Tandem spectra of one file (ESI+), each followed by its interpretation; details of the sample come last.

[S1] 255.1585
57.070 (7, C4H9+), 109.101 (17, C8H13+), 137.096 (6, C9H13O+), 139.075 (12, C8H11O2+), 149.132 (11, C11H17+), 151.148 (11, C11H19+), 167.143 (8, C11H19O+), 195.138 (100, C12H19O2+), 196.141 (6), 255.159 (9, C14H23O4+ precursor)
ID: Composition C14H23O4+; not identified further. tR 4.7 min.

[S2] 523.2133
89.060 (16, C4H9O2+), 117.070 (58, C9H9+), 131.085 (13, C10H11+), 143.085 (25, C11H11+), 145.101 (14, C11H13+), 159.117 (16, C12H15+), 201.127 (20, C14H17O+), 403.172 (27, C20H28NaO7+), 463.193 (65, C22H32NaO9+), 523.214 (100, C24H36NaO11+ precursor)
ID: C24H36NaO11+; most likely C24H36O11 as [M+Na]+. No structure assigned. tR 4.7 min.

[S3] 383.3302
81.070 (100, C6H9+), 85.028 (77), 85.065 (56, C5H9O+), 93.070 (69, C7H9+), 95.085 (71, C7H11+), 99.080 (73, C6H11O+), 121.101 (79), 159.117 (60, C12H15+), 255.210 (89, C19H27+), 383.333 (69, C27H43O+ precursor)
ID: Composition C27H43O+; not identified further. Likely class: Steroids and steroid derivatives. tR 4.7 min.

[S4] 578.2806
81.070 (24, C6H9+), 89.060 (46, C4H9O2+), 95.049 (77, C6H7O+), 117.070 (23, C9H9+), 133.086 (31), 143.085 (100, C11H11+), 159.117 (35, C12H15+), 183.117 (27, C14H15+), 201.127 (99, C14H17O+), 555.266 (34)
ID: C26H44NO13+; most likely C26H40O13 as [M+NH4]+. No structure assigned. tR 4.7 min.

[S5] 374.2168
93.070 (48, C7H9+), 95.049 (46, C6H7O+), 107.085 (20, C8H11+), 119.085 (69, C9H11+), 131.085 (22, C10H11+), 133.101 (32), 135.117 (32, C10H15+), 159.117 (95, C12H15+), 177.127 (100, C12H17O+), 237.148 (21, C14H21O3+)
ID: C18H32NO7+; most likely C18H28O7 as [M+NH4]+. No structure assigned. tR 4.8 min.

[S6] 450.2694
81.070 (21, C6H9+), 85.065 (100, C5H9O+), 95.085 (30, C7H11+), 105.070 (24, C8H9+), 109.101 (18, C8H13+), 119.085 (21, C9H11+), 133.101 (45), 175.148 (43, C13H19+), 193.159 (28, C13H21O+), 403.146 (20)
ID: C21H40NO9+; most likely C21H36O9 as [M+NH4]+. No structure assigned. tR 4.8 min.

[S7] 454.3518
85.065 (7), 93.070 (8, C7H9+), 95.085 (11, C7H11+), 129.091 (16), 133.101 (8), 365.284 (15, C26H37O+), 383.294 (25, C26H39O2+), 395.204 (8), 401.305 (100, C26H41O3+), 402.308 (12)
ID: Level 3: related to the [M+NH4]+ ion of ChenoDeoxyCholic acid, CC(CCC(=O)O)C1CCC2C3C(O)CC4CC(O)CCC4(C)C3CCC12C, with +C2H4O (+44.0262 Da). Formula C26H44O5, [M+NH4]+. The scaffold is a hypothesis. tR 4.8 min.

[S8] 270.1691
56.965 (28), 60.081 (16, C3H10N+), 81.070 (18, C6H9+), 85.028 (100, C4H5O2+), 212.132 (21), 221.137 (35), 230.142 (38), 239.148 (64), 248.153 (34), 270.170 (32, C14H24NO4+ precursor)
ID: Fragments are those of a acylcarnitine. Mass fits CAR 7:2, C14H23NO4, as [M+H]+. tR 4.8 min.

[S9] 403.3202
95.085 (28, C7H11+), 129.091 (30, C7H13O2+), 135.117 (19, C10H15+), 145.101 (35, C11H13+), 159.117 (25, C12H15+), 213.163 (22, C16H21+), 227.179 (20, C17H23+), 253.195 (31), 349.289 (19, C26H37+), 385.310 (100, C26H41O2+)
ID: Composition C26H43O3+; not identified further. Likely class: Steroids and steroid derivatives. tR 4.8 min.

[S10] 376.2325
81.070 (25, C6H9+), 93.070 (31, C7H9+), 105.070 (34, C8H9+), 109.101 (28, C8H13+), 119.085 (28, C9H11+), 121.101 (66), 161.132 (100, C12H17+), 178.131 (26), 179.144 (28, C12H19O+), 239.164 (43, C14H23O3+)
ID: C18H34NO7+; most likely C18H30O7 as [M+NH4]+. No structure assigned. tR 4.8 min.

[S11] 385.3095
81.070 (26, C6H9+), 95.085 (43, C7H11+), 107.085 (32, C8H11+), 129.091 (35, C7H13O2+), 133.101 (27), 135.117 (30, C10H15+), 145.101 (32, C11H13+), 147.117 (33, C11H15+), 159.117 (31, C12H15+), 385.310 (100, C26H41O2+ precursor)
ID: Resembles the [M+H-H2O]+ spectrum of 24-oxocholesterol (LMST01010133) (CC(C)C(=O)CCC(C)C1CCC2C3CC=C4CC(O)CCC4(C)C3CCC12C, m/z 383.3308); the precursor differs by +O -CH2. That gives C26H41O2+. The formula is firmer than the structure. May be an in-source fragment of S9. tR 4.8 min.

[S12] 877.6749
95.085 (9, C7H11+), 111.080 (8, C7H11O+), 129.091 (30, C7H13O2+), 145.101 (9, C11H13+), 253.195 (11, C19H25+), 323.273 (11, C24H35+), 349.289 (19, C26H37+), 367.299 (22, C26H39O+), 385.310 (100, C26H41O2+), 403.320 (36, C26H43O3+)
ID: Composition C52H93O10+; not identified further. Likely class: Steroids and steroid derivatives. tR 4.8 min.

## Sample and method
Organism or sample type: Homo sapiens
Instrument: Q Exactive
Study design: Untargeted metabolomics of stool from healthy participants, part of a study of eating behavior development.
Method: C18 RP-UHPLC, Q Exactive, positive mode
Extract: ethanol-water (9:1)
Material: stool
Clinical group: healthy
Dataset: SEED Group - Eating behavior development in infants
